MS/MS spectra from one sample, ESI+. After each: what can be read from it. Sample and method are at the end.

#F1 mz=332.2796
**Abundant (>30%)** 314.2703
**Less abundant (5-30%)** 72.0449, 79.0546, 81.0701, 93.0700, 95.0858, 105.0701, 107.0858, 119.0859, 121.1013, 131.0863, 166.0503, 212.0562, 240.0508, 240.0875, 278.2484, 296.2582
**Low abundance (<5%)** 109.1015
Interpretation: C18H38NO4+; most likely C18H37NO4 as [M+H]+. No structure assigned. Confidence 0.84. Elutes at 548 s.
Peak assignments: m/z 314.2703 C18H36NO3+ | m/z 296.2582 C18H34NO2+ | m/z 278.2484 C18H32NO+ | m/z 131.0863 C10H11+ | m/z 121.1013 C9H13+ | m/z 119.0859 C9H11+ | m/z 109.1015 C8H13+ | m/z 107.0858 C8H11+ | m/z 105.0701 C8H9+ | m/z 95.0858 C7H11+ | m/z 93.0700 C7H9+ | m/z 81.0701 C6H9+ | m/z 79.0546 C6H7+ | m/z 72.0449 C3H6NO+

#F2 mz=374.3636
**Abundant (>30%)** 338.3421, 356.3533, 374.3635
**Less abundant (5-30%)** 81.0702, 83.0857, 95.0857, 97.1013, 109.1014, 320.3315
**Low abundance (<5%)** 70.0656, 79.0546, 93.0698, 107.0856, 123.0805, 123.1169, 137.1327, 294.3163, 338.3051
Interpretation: C22H48NO3+; most likely C22H47NO3 as [M+H]+. No structure assigned. Confidence 0.97. Elutes at 567 s.
Peak assignments: m/z 374.3635 C22H48NO3+ (precursor) | m/z 356.3533 C22H46NO2+ | m/z 338.3421 C22H44NO+ | m/z 320.3315 C22H42N+ | m/z 294.3163 C20H40N+ | m/z 123.1169 C9H15+ | m/z 123.0805 C8H11O+ | m/z 109.1014 C8H13+ | m/z 97.1013 C7H13+ | m/z 95.0857 C7H11+ | m/z 93.0698 C7H9+ | m/z 83.0857 C6H11+ | m/z 81.0702 C6H9+

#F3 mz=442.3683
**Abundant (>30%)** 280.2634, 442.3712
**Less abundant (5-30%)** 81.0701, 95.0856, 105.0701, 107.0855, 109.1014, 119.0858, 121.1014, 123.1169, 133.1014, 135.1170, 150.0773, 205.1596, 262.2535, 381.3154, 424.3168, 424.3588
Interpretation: Best formula C29H47NO2 as [M+H]+; not identified further. Elutes at 571 s.
Peak assignments: m/z 442.3712 C29H48NO2+ (precursor) | m/z 424.3588 C29H46NO+ | m/z 381.3154 C27H41O+ | m/z 280.2634 C18H34NO+ | m/z 262.2535 C18H32N+ | m/z 205.1596 C14H21O+ | m/z 135.1170 C10H15+ | m/z 133.1014 C10H13+ | m/z 123.1169 C9H15+ | m/z 121.1014 C9H13+ | m/z 119.0858 C9H11+ | m/z 109.1014 C8H13+ | m/z 107.0855 C8H11+ | m/z 105.0701 C8H9+ | m/z 95.0856 C7H11+ | m/z 81.0701 C6H9+

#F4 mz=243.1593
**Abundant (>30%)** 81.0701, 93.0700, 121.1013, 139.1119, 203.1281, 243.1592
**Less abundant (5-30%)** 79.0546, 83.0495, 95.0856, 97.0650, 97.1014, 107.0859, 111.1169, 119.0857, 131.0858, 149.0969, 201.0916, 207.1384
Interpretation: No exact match. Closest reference: 10-Methoxy-10-oxodecanoic acid, COC(=O)CCCCCCCCC(=O)O ([M+H]+ 217.1434), shifted by +26.0157 (+C2H2). Likely C13H22O4, observed as [M+H]+. Most simply C2H2 more (two carbons and a double bond), position undetermined. The scaffold is a hypothesis. Elutes at 587 s.
Peak assignments: m/z 243.1592 C13H23O4+ (precursor) | m/z 203.1281 C10H19O4+ | m/z 149.0969 C10H13O+ | m/z 139.1119 C9H15O+ | m/z 131.0858 C10H11+ | m/z 121.1013 C9H13+ | m/z 119.0857 C9H11+ | m/z 111.1169 C8H15+ | m/z 107.0859 C8H11+ | m/z 97.1014 C7H13+ | m/z 97.0650 C6H9O+ | m/z 95.0856 C7H11+ | m/z 93.0700 C7H9+ | m/z 83.0495 C5H7O+ | m/z 81.0701 C6H9+ | m/z 79.0546 C6H7+

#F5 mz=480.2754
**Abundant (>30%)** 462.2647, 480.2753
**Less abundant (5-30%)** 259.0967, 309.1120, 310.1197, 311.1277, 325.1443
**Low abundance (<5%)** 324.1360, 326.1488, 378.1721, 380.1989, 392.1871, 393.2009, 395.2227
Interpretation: Best ion formula, uncertain: C29H38NO5+. Confidence 0.78. Elutes at 591 s.
Peak assignments: m/z 480.2753 C29H38NO5+ (precursor) | m/z 462.2647 C29H36NO4+ | m/z 395.2227 C25H31O4+ | m/z 392.1871 C24H26NO4+ | m/z 378.1721 C23H24NO4+ | m/z 325.1443 C20H21O4+ | m/z 311.1277 C19H19O4+ | m/z 310.1197 C19H18O4+• | m/z 309.1120 C19H17O4+ | m/z 259.0967 C15H15O4+

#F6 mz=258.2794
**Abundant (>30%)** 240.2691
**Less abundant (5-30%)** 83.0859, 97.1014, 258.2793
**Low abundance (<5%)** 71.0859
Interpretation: C16H36NO+; most likely C16H35NO as [M+H]+. No structure assigned. Confidence 0.95. Elutes at 600 s.
Structure candidates for C16H35NO [M+H]+, most likely first: 1-aminohexadecan-2-ol, CCCCCCCCCCCCCCC(O)CN (22%) | CCCCCCCCCCCCC(O)CCCN (in silico) (3%) | something else (75%)
Peak assignments: m/z 258.2793 C16H36NO+ (precursor) | m/z 240.2691 C16H34N+ | m/z 97.1014 C7H13+ | m/z 83.0859 C6H11+ | m/z 71.0859 C5H11+

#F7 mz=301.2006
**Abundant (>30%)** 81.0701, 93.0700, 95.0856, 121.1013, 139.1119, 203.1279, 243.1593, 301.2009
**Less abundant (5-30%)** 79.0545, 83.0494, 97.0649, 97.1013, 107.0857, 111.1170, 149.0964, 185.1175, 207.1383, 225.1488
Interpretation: Level 4: C16H28O5 | [M+H]+. Elutes at 602 s.
Peak assignments: m/z 301.2009 C16H29O5+ (precursor) | m/z 243.1593 C13H23O4+ | m/z 225.1488 C13H21O3+ | m/z 207.1383 C13H19O2+ | m/z 203.1279 C10H19O4+ | m/z 185.1175 C10H17O3+ | m/z 149.0964 C10H13O+ | m/z 139.1119 C9H15O+ | m/z 121.1013 C9H13+ | m/z 111.1170 C8H15+ | m/z 107.0857 C8H11+ | m/z 97.1013 C7H13+ | m/z 97.0649 C6H9O+ | m/z 95.0856 C7H11+ | m/z 93.0700 C7H9+ | m/z 83.0494 C5H7O+ | m/z 81.0701 C6H9+ | m/z 79.0545 C6H7+

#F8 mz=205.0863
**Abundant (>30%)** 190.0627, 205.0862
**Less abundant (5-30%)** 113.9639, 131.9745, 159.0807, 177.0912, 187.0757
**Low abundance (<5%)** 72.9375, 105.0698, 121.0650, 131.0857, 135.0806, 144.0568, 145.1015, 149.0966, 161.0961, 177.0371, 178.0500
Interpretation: The ion is C12H13O3+. Confidence 1.00. Elutes at 608 s.
Peak assignments: m/z 205.0862 C12H13O3+ (precursor) | m/z 190.0627 C11H10O3+• | m/z 187.0757 C12H11O2+ | m/z 177.0912 C11H13O2+ | m/z 161.0961 C11H13O+ | m/z 159.0807 C11H11O+ | m/z 135.0806 C9H11O+ | m/z 131.0857 C10H11+ | m/z 121.0650 C8H9O+

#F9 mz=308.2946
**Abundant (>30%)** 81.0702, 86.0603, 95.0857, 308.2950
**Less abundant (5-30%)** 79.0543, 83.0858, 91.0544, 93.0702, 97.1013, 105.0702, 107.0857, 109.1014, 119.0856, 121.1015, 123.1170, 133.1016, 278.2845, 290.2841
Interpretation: The ion is C20H38NO+. Confidence 0.96. Elutes at 614 s.
Peak assignments: m/z 308.2950 C20H38NO+ (precursor) | m/z 290.2841 C20H36N+ | m/z 278.2845 C19H36N+ | m/z 133.1016 C10H13+ | m/z 123.1170 C9H15+ | m/z 121.1015 C9H13+ | m/z 119.0856 C9H11+ | m/z 109.1014 C8H13+ | m/z 107.0857 C8H11+ | m/z 105.0702 C8H9+ | m/z 97.1013 C7H13+ | m/z 95.0857 C7H11+ | m/z 93.0702 C7H9+ | m/z 91.0544 C7H7+ | m/z 86.0603 C4H8NO+ | m/z 83.0858 C6H11+ | m/z 81.0702 C6H9+ | m/z 79.0543 C6H7+

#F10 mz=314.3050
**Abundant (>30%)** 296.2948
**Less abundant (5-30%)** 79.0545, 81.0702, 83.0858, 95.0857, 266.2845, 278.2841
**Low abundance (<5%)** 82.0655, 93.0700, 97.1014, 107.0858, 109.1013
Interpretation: C19H40NO2+; most likely C19H39NO2 as [M+H]+. No structure assigned. Confidence 0.97. Elutes at 617 s.
Peak assignments: m/z 296.2948 C19H38NO+ | m/z 278.2841 C19H36N+ | m/z 266.2845 C18H36N+ | m/z 97.1014 C7H13+ | m/z 95.0857 C7H11+ | m/z 93.0700 C7H9+ | m/z 83.0858 C6H11+ | m/z 81.0702 C6H9+ | m/z 79.0545 C6H7+

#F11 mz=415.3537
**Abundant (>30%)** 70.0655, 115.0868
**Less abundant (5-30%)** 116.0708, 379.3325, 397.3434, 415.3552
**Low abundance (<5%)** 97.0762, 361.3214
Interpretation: C23H47N2O4+; most likely C23H46N2O4 as [M+H]+. No structure assigned. Confidence 0.99. Elutes at 629 s.
Structure candidates for C23H46N2O4 [M+H]+, most likely first: 3-hydroxyoctadecanoyl ornithine, CCCCCCCCCCCCCCCC(O)CC(=O)NC(CCCN)C(=O)O (19%) | something else (81%)
Peak assignments: m/z 415.3552 C23H47N2O4+ (precursor) | m/z 397.3434 C23H45N2O3+ | m/z 379.3325 C23H43N2O2+ | m/z 116.0708 C5H10NO2+ | m/z 115.0868 C5H11N2O+ | m/z 70.0655 C4H8N+

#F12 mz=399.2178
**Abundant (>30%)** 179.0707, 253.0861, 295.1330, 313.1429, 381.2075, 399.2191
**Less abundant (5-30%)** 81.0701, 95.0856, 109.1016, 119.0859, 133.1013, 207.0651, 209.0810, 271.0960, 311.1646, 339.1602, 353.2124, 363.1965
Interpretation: Best ion formula, uncertain: C24H31O5+. Confidence 0.84. Elutes at 636 s.
Peak assignments: m/z 399.2191 C24H31O5+ (precursor) | m/z 381.2075 C24H29O4+ | m/z 363.1965 C24H27O3+ | m/z 353.2124 C23H29O3+ | m/z 339.1602 C21H23O4+ | m/z 313.1429 C19H21O4+ | m/z 311.1646 C20H23O3+ | m/z 295.1330 C19H19O3+ | m/z 271.0960 C16H15O4+ | m/z 253.0861 C16H13O3+ | m/z 209.0810 C11H13O4+ | m/z 207.0651 C11H11O4+ | m/z 179.0707 C10H11O3+ | m/z 133.1013 C10H13+ | m/z 119.0859 C9H11+ | m/z 109.1016 C8H13+ | m/z 95.0856 C7H11+ | m/z 81.0701 C6H9+

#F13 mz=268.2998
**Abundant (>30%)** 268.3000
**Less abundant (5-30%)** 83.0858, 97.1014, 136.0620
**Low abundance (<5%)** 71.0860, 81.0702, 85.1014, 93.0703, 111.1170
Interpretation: The ion is C18H38N+. Confidence 1.00. Elutes at 643 s.
Peak assignments: m/z 268.3000 C18H38N+ (precursor) | m/z 111.1170 C8H15+ | m/z 97.1014 C7H13+ | m/z 85.1014 C6H13+ | m/z 83.0858 C6H11+ | m/z 81.0702 C6H9+ | m/z 71.0860 C5H11+

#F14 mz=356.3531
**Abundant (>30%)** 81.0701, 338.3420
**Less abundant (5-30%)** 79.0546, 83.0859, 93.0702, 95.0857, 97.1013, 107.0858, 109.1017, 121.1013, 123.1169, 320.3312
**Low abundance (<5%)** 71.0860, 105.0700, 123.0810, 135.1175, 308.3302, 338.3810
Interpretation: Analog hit: FA 22:1 | [M+H]+ | delta +17.0265 | +H3N. Ion formula C22H46NO2+. The formula is firmer than the structure. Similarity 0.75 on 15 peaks. Elutes at 661 s.
Peak assignments: m/z 338.3420 C22H44NO+ | m/z 320.3312 C22H42N+ | m/z 135.1175 C10H15+ | m/z 123.1169 C9H15+ | m/z 121.1013 C9H13+ | m/z 109.1017 C8H13+ | m/z 107.0858 C8H11+ | m/z 97.1013 C7H13+ | m/z 95.0857 C7H11+ | m/z 93.0702 C7H9+ | m/z 83.0859 C6H11+ | m/z 81.0701 C6H9+ | m/z 71.0860 C5H11+

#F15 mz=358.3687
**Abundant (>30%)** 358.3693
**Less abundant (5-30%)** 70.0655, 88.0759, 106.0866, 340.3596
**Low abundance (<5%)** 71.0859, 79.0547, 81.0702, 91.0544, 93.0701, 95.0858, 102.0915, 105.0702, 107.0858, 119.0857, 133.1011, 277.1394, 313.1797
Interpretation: Best ion formula, uncertain: C22H48NO2+. Confidence 0.80. Elutes at 665 s.
Peak assignments: m/z 358.3693 C22H48NO2+ (precursor) | m/z 340.3596 C22H46NO+ | m/z 107.0858 C8H11+ | m/z 106.0866 C4H12NO2+ | m/z 102.0915 C5H12NO+ | m/z 95.0858 C7H11+ | m/z 93.0701 C7H9+ | m/z 88.0759 C4H10NO+ | m/z 81.0702 C6H9+ | m/z 79.0547 C6H7+ | m/z 71.0859 C5H11+ | m/z 70.0655 C4H8N+

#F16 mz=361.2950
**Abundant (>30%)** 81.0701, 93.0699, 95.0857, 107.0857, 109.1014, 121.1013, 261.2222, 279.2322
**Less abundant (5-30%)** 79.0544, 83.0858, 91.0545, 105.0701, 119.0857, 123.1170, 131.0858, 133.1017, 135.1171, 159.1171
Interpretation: C20H41O5+; most likely C20H40O5 as [M+H]+. No structure assigned. Confidence 0.98. Elutes at 667 s.
Peak assignments: m/z 279.2322 C18H31O2+ | m/z 261.2222 C18H29O+ | m/z 159.1171 C12H15+ | m/z 135.1171 C10H15+ | m/z 133.1017 C10H13+ | m/z 131.0858 C10H11+ | m/z 123.1170 C9H15+ | m/z 121.1013 C9H13+ | m/z 119.0857 C9H11+ | m/z 109.1014 C8H13+ | m/z 107.0857 C8H11+ | m/z 105.0701 C8H9+ | m/z 95.0857 C7H11+ | m/z 93.0699 C7H9+ | m/z 91.0545 C7H7+ | m/z 83.0858 C6H11+ | m/z 81.0701 C6H9+ | m/z 79.0544 C6H7+

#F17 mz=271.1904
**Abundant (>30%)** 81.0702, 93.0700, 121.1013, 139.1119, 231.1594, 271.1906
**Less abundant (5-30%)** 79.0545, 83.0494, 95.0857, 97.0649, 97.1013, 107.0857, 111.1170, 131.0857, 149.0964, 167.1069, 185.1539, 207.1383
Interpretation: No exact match. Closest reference: 10-Methoxy-10-oxodecanoic acid, COC(=O)CCCCCCCCC(=O)O ([M+H]+ 217.1434), shifted by +54.0470 (+C4H6). Likely C15H26O4, observed as [M+H]+. The scaffold is a hypothesis. Elutes at 668 s.
Peak assignments: m/z 271.1906 C15H27O4+ (precursor) | m/z 167.1069 C10H15O2+ | m/z 149.0964 C10H13O+ | m/z 139.1119 C9H15O+ | m/z 131.0857 C10H11+ | m/z 121.1013 C9H13+ | m/z 111.1170 C8H15+ | m/z 107.0857 C8H11+ | m/z 97.1013 C7H13+ | m/z 97.0649 C6H9O+ | m/z 95.0857 C7H11+ | m/z 93.0700 C7H9+ | m/z 83.0494 C5H7O+ | m/z 81.0702 C6H9+ | m/z 79.0545 C6H7+

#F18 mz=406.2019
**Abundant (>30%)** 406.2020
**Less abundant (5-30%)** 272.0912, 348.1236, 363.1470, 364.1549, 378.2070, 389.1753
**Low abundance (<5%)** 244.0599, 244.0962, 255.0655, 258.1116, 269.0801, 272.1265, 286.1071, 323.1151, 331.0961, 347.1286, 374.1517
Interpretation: The ion is best explained as C25H28NO4+. Elutes at 673 s.
Peak assignments: m/z 406.2020 C25H28NO4+ (precursor) | m/z 389.1753 C25H25O4+ | m/z 378.2070 C24H28NO3+ | m/z 374.1517 C24H22O4+• | m/z 364.1549 C22H22NO4+ | m/z 363.1470 C22H21NO4+• | m/z 348.1236 C21H18NO4+ | m/z 347.1286 C22H19O4+ | m/z 323.1151 C19H17NO4+• | m/z 286.1071 C16H16NO4+ | m/z 272.0912 C15H14NO4+ | m/z 269.0801 C16H13O4+ | m/z 255.0655 C15H11O4+ | m/z 244.0962 C14H14NO3+ | m/z 244.0599 C13H10NO4+

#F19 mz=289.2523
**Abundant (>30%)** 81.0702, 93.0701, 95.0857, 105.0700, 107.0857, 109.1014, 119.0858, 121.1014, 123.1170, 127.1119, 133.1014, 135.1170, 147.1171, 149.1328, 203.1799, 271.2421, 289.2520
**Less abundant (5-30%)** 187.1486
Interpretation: The ion is C20H33O+. Confidence 1.00. Elutes at 676 s.
Peak assignments: m/z 289.2520 C20H33O+ (precursor) | m/z 271.2421 C20H31+ | m/z 203.1799 C15H23+ | m/z 187.1486 C14H19+ | m/z 149.1328 C11H17+ | m/z 147.1171 C11H15+ | m/z 135.1170 C10H15+ | m/z 133.1014 C10H13+ | m/z 127.1119 C8H15O+ | m/z 123.1170 C9H15+ | m/z 121.1014 C9H13+ | m/z 119.0858 C9H11+ | m/z 109.1014 C8H13+ | m/z 107.0857 C8H11+ | m/z 105.0700 C8H9+ | m/z 95.0857 C7H11+ | m/z 93.0701 C7H9+ | m/z 81.0702 C6H9+

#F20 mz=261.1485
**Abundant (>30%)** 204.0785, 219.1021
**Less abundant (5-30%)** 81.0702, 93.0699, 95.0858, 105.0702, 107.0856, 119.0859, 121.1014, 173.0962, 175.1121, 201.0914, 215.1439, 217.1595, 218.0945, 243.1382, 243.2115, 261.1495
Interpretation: The ion is C16H21O3+. Confidence 1.00. Elutes at 677 s.
Peak assignments: m/z 261.1495 C16H21O3+ (precursor) | m/z 243.1382 C16H19O2+ | m/z 219.1021 C13H15O3+ | m/z 218.0945 C13H14O3+• | m/z 217.1595 C15H21O+ | m/z 215.1439 C15H19O+ | m/z 204.0785 C12H12O3+• | m/z 201.0914 C13H13O2+ | m/z 175.1121 C12H15O+ | m/z 173.0962 C12H13O+ | m/z 121.1014 C9H13+ | m/z 119.0859 C9H11+ | m/z 107.0856 C8H11+ | m/z 105.0702 C8H9+ | m/z 95.0858 C7H11+ | m/z 93.0699 C7H9+ | m/z 81.0702 C6H9+

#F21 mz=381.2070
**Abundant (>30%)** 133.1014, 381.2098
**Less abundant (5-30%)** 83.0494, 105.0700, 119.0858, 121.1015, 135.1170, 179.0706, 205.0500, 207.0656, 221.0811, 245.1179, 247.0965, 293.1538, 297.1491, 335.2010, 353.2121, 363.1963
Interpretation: Formula only (level 4): ion C24H29O4+; adduct uncertain. Elutes at 679 s.
Peak assignments: m/z 381.2098 C24H29O4+ (precursor) | m/z 363.1963 C24H27O3+ | m/z 353.2121 C23H29O3+ | m/z 335.2010 C23H27O2+ | m/z 297.1491 C19H21O3+ | m/z 293.1538 C20H21O2+ | m/z 247.0965 C14H15O4+ | m/z 245.1179 C15H17O3+ | m/z 221.0811 C12H13O4+ | m/z 207.0656 C11H11O4+ | m/z 205.0500 C11H9O4+ | m/z 179.0706 C10H11O3+ | m/z 135.1170 C10H15+ | m/z 133.1014 C10H13+ | m/z 121.1015 C9H13+ | m/z 119.0858 C9H11+ | m/z 105.0700 C8H9+ | m/z 83.0494 C5H7O+

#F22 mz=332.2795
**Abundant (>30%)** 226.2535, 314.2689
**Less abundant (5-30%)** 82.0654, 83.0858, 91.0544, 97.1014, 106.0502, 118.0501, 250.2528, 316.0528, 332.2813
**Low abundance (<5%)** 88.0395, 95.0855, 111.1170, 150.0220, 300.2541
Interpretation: Best ion formula, uncertain: C18H38NO4+. Confidence 0.63. Elutes at 681 s.
Peak assignments: m/z 332.2813 C18H38NO4+ (precursor) | m/z 314.2689 C18H36NO3+ | m/z 250.2528 C17H32N+ | m/z 226.2535 C15H32N+ | m/z 118.0501 C4H8NO3+ | m/z 106.0502 C3H8NO3+ | m/z 97.1014 C7H13+ | m/z 91.0544 C7H7+ | m/z 83.0858 C6H11+ | m/z 82.0654 C5H8N+

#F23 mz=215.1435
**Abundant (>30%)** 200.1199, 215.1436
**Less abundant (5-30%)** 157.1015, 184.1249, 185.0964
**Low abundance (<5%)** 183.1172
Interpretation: The ion is C15H19O+. Confidence 0.95. Elutes at 683 s.
Peak assignments: m/z 215.1436 C15H19O+ (precursor) | m/z 200.1199 C14H16O+• | m/z 185.0964 C13H13O+ | m/z 183.1172 C14H15+ | m/z 157.1015 C12H13+

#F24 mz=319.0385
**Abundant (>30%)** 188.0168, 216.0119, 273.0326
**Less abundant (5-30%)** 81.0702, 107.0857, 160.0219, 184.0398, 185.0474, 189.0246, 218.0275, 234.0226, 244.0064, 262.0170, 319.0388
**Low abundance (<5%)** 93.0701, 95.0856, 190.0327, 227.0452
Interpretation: The ion is C14H11N2O5S+. Confidence 1.00. Elutes at 686 s.
Peak assignments: m/z 319.0388 C14H11N2O5S+ (precursor) | m/z 273.0326 C13H9N2O3S+ | m/z 262.0170 C12H8NO4S+ | m/z 234.0226 C11H8NO3S+ | m/z 227.0452 C12H7N2O3+ | m/z 218.0275 C11H8NO2S+ | m/z 216.0119 C11H6NO2S+ | m/z 190.0327 C10H8NOS+ | m/z 189.0246 C10H7NOS+• | m/z 188.0168 C10H6NOS+ | m/z 185.0474 C11H7NO2+• | m/z 184.0398 C11H6NO2+ | m/z 160.0219 C9H6NS+

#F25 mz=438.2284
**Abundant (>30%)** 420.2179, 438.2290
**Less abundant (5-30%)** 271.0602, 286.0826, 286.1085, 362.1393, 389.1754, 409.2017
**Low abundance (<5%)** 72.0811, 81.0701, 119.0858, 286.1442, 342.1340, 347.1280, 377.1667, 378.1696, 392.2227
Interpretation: Best ion formula, uncertain: C26H32NO5+. Confidence 0.50. Elutes at 690 s.
Peak assignments: m/z 438.2290 C26H32NO5+ (precursor) | m/z 420.2179 C26H30NO4+ | m/z 409.2017 C25H29O5+ | m/z 389.1754 C25H25O4+ | m/z 378.1696 C23H24NO4+ | m/z 342.1340 C19H20NO5+ | m/z 286.1085 C16H16NO4+ | m/z 271.0602 C15H11O5+ | m/z 81.0701 C6H9+ | m/z 72.0811 C4H10N+

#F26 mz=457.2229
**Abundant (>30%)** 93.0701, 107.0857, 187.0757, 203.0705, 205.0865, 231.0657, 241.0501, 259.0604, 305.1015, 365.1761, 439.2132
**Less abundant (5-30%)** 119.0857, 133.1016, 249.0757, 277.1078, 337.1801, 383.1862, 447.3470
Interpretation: Best ion formula, uncertain: C26H33O7+. Confidence 0.53. Elutes at 699 s.
Peak assignments: m/z 439.2132 C26H31O6+ | m/z 383.1862 C23H27O5+ | m/z 365.1761 C23H25O4+ | m/z 337.1801 C22H25O3+ | m/z 305.1015 C16H17O6+ | m/z 277.1078 C15H17O5+ | m/z 259.0604 C14H11O5+ | m/z 249.0757 C13H13O5+ | m/z 241.0501 C14H9O4+ | m/z 231.0657 C13H11O4+ | m/z 205.0865 C12H13O3+ | m/z 203.0705 C12H11O3+ | m/z 187.0757 C12H11O2+ | m/z 133.1016 C10H13+ | m/z 119.0857 C9H11+ | m/z 107.0857 C8H11+ | m/z 93.0701 C7H9+

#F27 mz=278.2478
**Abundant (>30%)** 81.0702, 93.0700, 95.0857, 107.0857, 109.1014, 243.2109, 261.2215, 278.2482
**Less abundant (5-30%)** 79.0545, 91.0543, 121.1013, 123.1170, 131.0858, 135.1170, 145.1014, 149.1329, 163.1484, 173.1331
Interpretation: The ion is C18H32NO+. Confidence 0.96. Elutes at 700 s.
Peak assignments: m/z 278.2482 C18H32NO+ (precursor) | m/z 261.2215 C18H29O+ | m/z 243.2109 C18H27+ | m/z 163.1484 C12H19+ | m/z 149.1329 C11H17+ | m/z 145.1014 C11H13+ | m/z 135.1170 C10H15+ | m/z 131.0858 C10H11+ | m/z 123.1170 C9H15+ | m/z 121.1013 C9H13+ | m/z 109.1014 C8H13+ | m/z 107.0857 C8H11+ | m/z 95.0857 C7H11+ | m/z 93.0700 C7H9+ | m/z 91.0543 C7H7+ | m/z 81.0702 C6H9+ | m/z 79.0545 C6H7+

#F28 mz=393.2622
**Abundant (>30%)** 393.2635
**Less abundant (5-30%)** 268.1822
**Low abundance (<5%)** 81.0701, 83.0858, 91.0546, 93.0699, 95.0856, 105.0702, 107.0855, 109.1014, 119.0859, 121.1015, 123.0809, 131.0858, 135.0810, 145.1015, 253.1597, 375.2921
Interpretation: Best formula C23H36O5 as [M+H]+; not identified further. Elutes at 701 s.
Peak assignments: m/z 393.2635 C23H37O5+ (precursor) | m/z 145.1015 C11H13+ | m/z 135.0810 C9H11O+ | m/z 131.0858 C10H11+ | m/z 123.0809 C8H11O+ | m/z 121.1015 C9H13+ | m/z 119.0859 C9H11+ | m/z 109.1014 C8H13+ | m/z 107.0855 C8H11+ | m/z 105.0702 C8H9+ | m/z 95.0856 C7H11+ | m/z 93.0699 C7H9+ | m/z 91.0546 C7H7+ | m/z 83.0858 C6H11+ | m/z 81.0701 C6H9+

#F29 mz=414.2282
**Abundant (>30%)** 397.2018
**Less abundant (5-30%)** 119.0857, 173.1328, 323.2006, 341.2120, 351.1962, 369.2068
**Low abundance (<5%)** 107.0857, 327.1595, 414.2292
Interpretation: Best ion formula, uncertain: C24H32NO5+. Confidence 0.66. Elutes at 702 s.
Peak assignments: m/z 414.2292 C24H32NO5+ (precursor) | m/z 397.2018 C24H29O5+ | m/z 369.2068 C23H29O4+ | m/z 351.1962 C23H27O3+ | m/z 341.2120 C22H29O3+ | m/z 327.1595 C20H23O4+ | m/z 323.2006 C22H27O2+ | m/z 173.1328 C13H17+ | m/z 119.0857 C9H11+

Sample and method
Organism or sample type: Solanum lycopersicum
Acquired on: Q Exactive
Method: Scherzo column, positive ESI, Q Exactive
Material: Surface
Extract: moist swab (50% ethanol)
Project: Tomato Endophyte Positive Mode
